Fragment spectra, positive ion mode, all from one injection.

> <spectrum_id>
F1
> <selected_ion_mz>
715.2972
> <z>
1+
moz 297.123 | intensity 26
moz 298.128 | intensity 4
moz 299.142 | intensity 2
moz 367.156 | intensity 2
moz 397.168 | intensity 3
moz 401.191 | intensity 3
moz 403.211 | intensity 3
moz 403.247 | intensity 2
moz 405.189 | intensity 3
moz 405.225 | intensity 2
moz 583.180 | intensity 3
moz 583.256 | intensity 100 | annotation C33H35N4O6+
moz 584.192 | intensity 2
moz 584.258 | intensity 39
moz 585.262 | intensity 9
moz 653.279 | intensity 2
moz 713.298 | intensity 7
moz 715.307 | intensity 4 | annotation C38H43N4O10+ (precursor)
$$$$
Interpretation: Likely formula C38H42N4O10 ([M+H]+, ion C38H43N4O10+). Class: Tetrapyrroles and derivatives. Retention 5.0 min.

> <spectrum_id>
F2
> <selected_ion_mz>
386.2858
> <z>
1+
moz 67.055 | intensity 9 | annotation C5H7+
moz 79.056 | intensity 8 | annotation C6H7+
moz 81.070 | intensity 20 | annotation C6H9+
moz 83.087 | intensity 12 | annotation C6H11+
moz 85.028 | intensity 8 | annotation C4H5O2+
moz 93.070 | intensity 14 | annotation C7H9+
moz 95.085 | intensity 53 | annotation C7H11+
moz 96.085 | intensity 7
moz 97.101 | intensity 10 | annotation C7H13+
moz 105.069 | intensity 28 | annotation C8H9+
moz 109.099 | intensity 52
moz 110.104 | intensity 7
moz 123.114 | intensity 12
moz 144.099 | intensity 14
moz 145.050 | intensity 8 | annotation C6H9O4+
moz 165.162 | intensity 27
moz 183.174 | intensity 32 | annotation C12H23O+
moz 386.287 | intensity 100 | annotation C21H40NO5+ (precursor)
$$$$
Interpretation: Composition C21H40NO5+; not identified further. Retention 5.5 min.

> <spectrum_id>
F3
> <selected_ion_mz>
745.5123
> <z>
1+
moz 309.281 | intensity 2 | annotation C20H37O2+
moz 310.284 | intensity 3
moz 311.286 | intensity 1
moz 745.512 | intensity 100 | annotation C38H74NaO12+ (precursor)
$$$$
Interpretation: Likely formula C38H74O12 ([M+Na]+, ion C38H74NaO12+). Another ion of the same compound would help confirm this. Retention 8.5 min.

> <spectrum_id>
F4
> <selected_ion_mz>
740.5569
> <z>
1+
moz 89.060 | intensity 4
moz 133.087 | intensity 7 | annotation C6H13O3+
moz 177.113 | intensity 4
moz 309.280 | intensity 100 | annotation C20H37O2+
moz 310.284 | intensity 21
moz 311.287 | intensity 2
moz 353.307 | intensity 2
moz 723.530 | intensity 3
moz 740.554 | intensity 5 | annotation C38H78NO12+ (precursor)
$$$$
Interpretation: Likely formula C38H74O12 ([M+NH4]+, ion C38H78NO12+). Class: Fatty Acyls. Retention 8.5 min.
Ranked candidates for C38H74O12 [M+NH4]+: CCCCCCCCC=CCCCCCCCC(=O)OCCOCCOCCOCCOCCOCCOCCOCCOCCOCCO (in silico): 0.22 | other: 0.78

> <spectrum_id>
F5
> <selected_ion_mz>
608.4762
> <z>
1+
moz 89.061 | intensity 2
moz 133.087 | intensity 3
moz 309.280 | intensity 100 | annotation C20H37O2+
moz 310.283 | intensity 22
moz 311.288 | intensity 2
$$$$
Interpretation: Likely formula C32H62O9 ([M+NH4]+, ion C32H66NO9+). Class: Fatty Acyls. Retention 8.5 min.
Ranked candidates for C32H62O9 [M+NH4]+: CCCCCCCCC=CCCCCCCCC(=O)OCCOCCOCCOCCOCCOCCOCCO (in silico): 0.17 | other: 0.83

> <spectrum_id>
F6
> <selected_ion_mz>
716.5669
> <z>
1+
moz 108.086 | intensity 6
moz 252.270 | intensity 22 | annotation C17H34N+
moz 264.269 | intensity 100 | annotation C18H34N+
moz 265.269 | intensity 22
moz 282.276 | intensity 13
moz 283.283 | intensity 6
moz 447.289 | intensity 10
moz 467.310 | intensity 6
moz 496.326 | intensity 7
moz 506.498 | intensity 11
moz 507.504 | intensity 6
moz 518.494 | intensity 25
moz 519.488 | intensity 9
moz 536.501 | intensity 25 | annotation C34H66NO3+
moz 537.505 | intensity 6
moz 554.368 | intensity 6
moz 698.539 | intensity 5
moz 699.561 | intensity 7
$$$$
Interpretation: [M+H]+ of C40H77NO9. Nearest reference: HexCer 34:1;O3; the fit is partial. Only the total of carbons and double bonds is known. Compound class: hexosylceramide. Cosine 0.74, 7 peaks. Retention 9.8 min.

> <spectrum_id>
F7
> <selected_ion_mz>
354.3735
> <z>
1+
moz 88.076 | intensity 2 | annotation C4H10NO+
moz 95.086 | intensity 1 | annotation C7H11+
moz 97.102 | intensity 1 | annotation C7H13+
moz 102.092 | intensity 4 | annotation C5H12NO+
moz 111.083 | intensity 1
moz 116.108 | intensity 2 | annotation C6H14NO+
moz 144.138 | intensity 2 | annotation C8H18NO+
moz 158.153 | intensity 1 | annotation C9H20NO+
moz 172.170 | intensity 1 | annotation C10H22NO+
moz 284.297 | intensity 1 | annotation C18H38NO+ (loss of C5H10)
moz 352.217 | intensity 1
moz 354.374 | intensity 100 | annotation C23H48NO+ (precursor)
$$$$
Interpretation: Likely formula C23H47NO ([M+H]+, ion C23H48NO+). Class: Fatty Acyls. Retention 10.1 min.
Ranked candidates for C23H47NO [M+H]+: tricosanamide, CCCCCCCCCCCCCCCCCCCCCCC(N)=O: 0.08 | N,N-dimethylhenicosanamide, CCCCCCCCCCCCCCCCCCCCC(=O)N(C)C: 0.03 | other: 0.89

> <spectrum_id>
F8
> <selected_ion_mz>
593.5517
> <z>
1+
moz 95.086 | intensity 13 | annotation C7H11+
moz 97.102 | intensity 15 | annotation C7H13+
moz 111.117 | intensity 28 | annotation C8H15+
moz 121.101 | intensity 29 | annotation C9H13+
moz 125.096 | intensity 14 | annotation C8H13O+
moz 135.118 | intensity 38 | annotation C10H15+
moz 149.133 | intensity 45 | annotation C11H17+
moz 153.127 | intensity 14 | annotation C10H17O+
moz 163.148 | intensity 17 | annotation C12H19+
moz 177.165 | intensity 13 | annotation C13H21+
moz 191.179 | intensity 15 | annotation C14H23+
moz 247.242 | intensity 100 | annotation C18H31+
moz 248.244 | intensity 25
moz 264.268 | intensity 21
moz 265.253 | intensity 93 | annotation C18H33O+
moz 266.255 | intensity 21
moz 311.294 | intensity 73 | annotation C20H39O2+
moz 312.297 | intensity 23
$$$$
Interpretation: Composition C38H73O4+; not identified further. Class: Fatty Acyls. Retention 10.1 min.

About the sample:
Organism: Homo sapiens
MS platform: maXis
Study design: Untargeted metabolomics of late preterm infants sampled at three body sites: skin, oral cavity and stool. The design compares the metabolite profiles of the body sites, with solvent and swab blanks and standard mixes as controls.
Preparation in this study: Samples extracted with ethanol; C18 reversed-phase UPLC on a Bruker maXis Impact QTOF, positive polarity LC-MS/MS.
Method: C18 RP-UPLC maXis Impact positive mode
Material: feces
Clinical group: healthy late preterm infant
